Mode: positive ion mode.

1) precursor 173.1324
strong (>30%): 173.1324 [C13H17+ precursor] 131.0855 [C10H11+]
medium (5-30%): 145.1013 [C11H13+] 158.1093 [C12H14+•]
weak (<5%): 119.0855 [C9H11+] 117.0700 [C9H9+] 132.0888 105.0698 [C8H9+] 144.0935 143.0853
-> Composition C13H17+; not identified further. RT = 3.1 min.
Structure candidates, most likely first: 4,6,7-trimethyl-1,2,3,4-tetrahydronaphthalen-1-ol, Cc1cc2c(cc1C)C(O)CCC2C as [M+H-H2O]+: 10%; 2,2,4,7-tetramethyl-1,3-dihydroinden-1-ol, Cc1ccc(C)c2c1CC(C)(C)C2O as [M+H-H2O]+: 4%; 1,1,6-Trimethyl-1,2-dihydronaphthalene, Cc1ccc2c(c1)C=CCC2(C)C as [M+H]+: 3%; other: 83%

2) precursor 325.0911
strong (>30%): 181.0494 [C9H9O4+] 81.0336 [C5H5O+] 325.0918 [C15H17O8+ precursor] 109.0284 [C6H5O2+]
medium (5-30%): 69.0338 [C4H5O+] 155.0701 [C8H11O3+]
weak (<5%): 140.0463 182.0533 71.0494 127.0389
-> Composition C15H17O8+; not identified further. RT = 3.0 min.
Structure candidates for C15H20O10 [M+H-2H2O]+, most likely first: COc1cc(C(=O)OCC2OC(O)C(O)C(O)C2O)cc(OC)c1O: 28%; other: 72%

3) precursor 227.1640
strong (>30%): 125.0961 [C8H13O+] 109.1012 [C8H13+] 151.1118 [C10H15O+] 97.1014 [C7H13+]
medium (5-30%): 209.1537 [C13H21O2+] 123.0807 [C8H11O+] 127.1115 [C8H15O+] 107.0853 [C8H11+] 191.1424 [C13H19O+] 69.0339 [C4H5O+]
-> Composition C13H23O3+; not identified further. RT = 3.0 min

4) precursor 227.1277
strong (>30%): 227.1278 [C12H19O4+ precursor] 125.0960 [C8H13O+] 97.1012 [C7H13+] 189.1120 [C9H17O4+]
medium (5-30%): 67.0546 [C5H7+] 107.0855 [C8H11+] 55.0547 [C4H7+] 83.0856 [C6H11+] 79.0544 [C6H7+] 171.1014 [C9H15O3+]
-> Composition C12H19O4+; not identified further. Possibly formed in the source. RT = 3.1 min

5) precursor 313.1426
strong (>30%): 151.0751 [C9H11O2+] 189.0907 [C12H13O2+] 137.0598 [C8H9O2+] 151.0392 [C8H7O3+]
medium (5-30%): 313.1449 [C19H21O4+ precursor] 157.0645 [C11H9O+] 253.1221 [C17H17O2+] 181.0498 [C9H9O4+] 119.0495 [C8H7O+] 281.1179 [C18H17O3+]
-> Composition C19H21O4+; not identified further. RT = 3.0 min

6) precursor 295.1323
strong (>30%): 163.0752 [C10H11O2+] 133.0648 [C9H9O+]
medium (5-30%): 209.1160 135.0804 [C9H11O+] 131.0490 [C9H7O+] 151.0391 [C8H7O3+] 151.0754 [C9H11O2+] 121.0646 [C8H9O+] 81.0337 [C5H5O+] 85.0285 [C4H5O2+]
-> Composition C19H19O3+; not identified further. RT = 3.1 min

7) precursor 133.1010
strong (>30%): 133.1011 [C10H13+ precursor] 105.0699 [C8H9+]
medium (5-30%): 91.0541 [C7H7+] 131.0854 57.0340 123.9646 55.0183 64.9275 69.0338 73.0287
-> Composition C10H13+; not identified further. RT = 3.1 min

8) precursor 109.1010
strong (>30%): 67.0546 [C5H7+] 109.1011 [C8H13+ precursor] 81.0700 [C6H9+]
medium (5-30%): 79.0544 [C6H7+] 55.0547 [C4H7+]
weak (<5%): 69.0702 [C5H9+] 107.0854 87.0041 68.0579 65.0389
-> Composition C8H13+; not identified further. RT = 3.0 min

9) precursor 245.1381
strong (>30%): 125.0961 [C8H13O+] 97.1012 [C7H13+] 189.1119 [C9H17O4+] 245.1381 [C12H21O5+ precursor]
medium (5-30%): 83.0856 [C6H11+] 107.0854 [C8H11+] 55.0547 [C4H7+] 171.1016 [C9H15O3+] 67.0546 [C5H7+] 57.0340 [C3H5O+]
-> Level 3: related to the [M+H]+ ion of Diethyl 2-methyl-3-oxosuccinate, CCOC(=O)C(=O)C(C)C(=O)OCC, with +C3H6 (+42.0470 Da). So [M+H]+ of C12H20O5. The link is tentative. RT = 3.0 min

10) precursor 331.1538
strong (>30%): 151.0753 [C9H11O2+] 137.0596 [C8H9O2+] 287.1276 [C17H19O4+] 255.1012 [C16H15O3+] 227.1068 [C15H15O2+]
medium (5-30%): 163.0753 [C10H11O2+] 189.0906 [C12H13O2+] 285.1125 [C17H17O4+] 253.1221 [C17H17O2+] 195.0804 [C14H11O+]
-> Composition C19H23O5+; not identified further. RT = 3.0 min

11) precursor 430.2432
strong (>30%): 216.1231 [C10H18NO4+]
medium (5-30%): 123.1168 [C9H15+] 159.0653 [C7H11O4+] 430.2429 [C21H36NO8+ precursor] 115.0388 [C5H7O3+] 81.0701 [C6H9+] 102.0911 [C5H12NO+] 217.1264 84.0809 [C5H10N+]
weak (<5%): 99.0440 [C5H7O2+]
-> Composition C21H36NO8+; not identified further. RT = 3.1 min

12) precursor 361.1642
strong (>30%): 181.0858 [C10H13O3+] 189.0907 [C12H13O2+] 167.0704 [C9H11O3+] 161.0600 [C10H9O2+] 163.0754 [C10H11O2+]
medium (5-30%): 285.1119 [C17H17O4+] 151.0756 [C9H11O2+] 157.0654 [C11H9O+] 107.0491 [C7H7O+] 137.0599 [C8H9O2+]
-> Composition C20H25O6+; not identified further. RT = 3.0 min

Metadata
Species: Homo sapiens
Acquired on: Q Exactive
Study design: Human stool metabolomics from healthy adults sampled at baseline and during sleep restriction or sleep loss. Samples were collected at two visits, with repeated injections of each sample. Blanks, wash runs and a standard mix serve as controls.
Time: visit 2
Material: stool
Treatment: sleep restriction/sleep loss
Method: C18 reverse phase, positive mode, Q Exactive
Extract: ethanol-water (9:1)
Dataset: ONR Primary - Stool
Keywords: metabolomics, GNPS, Humans, Sleep
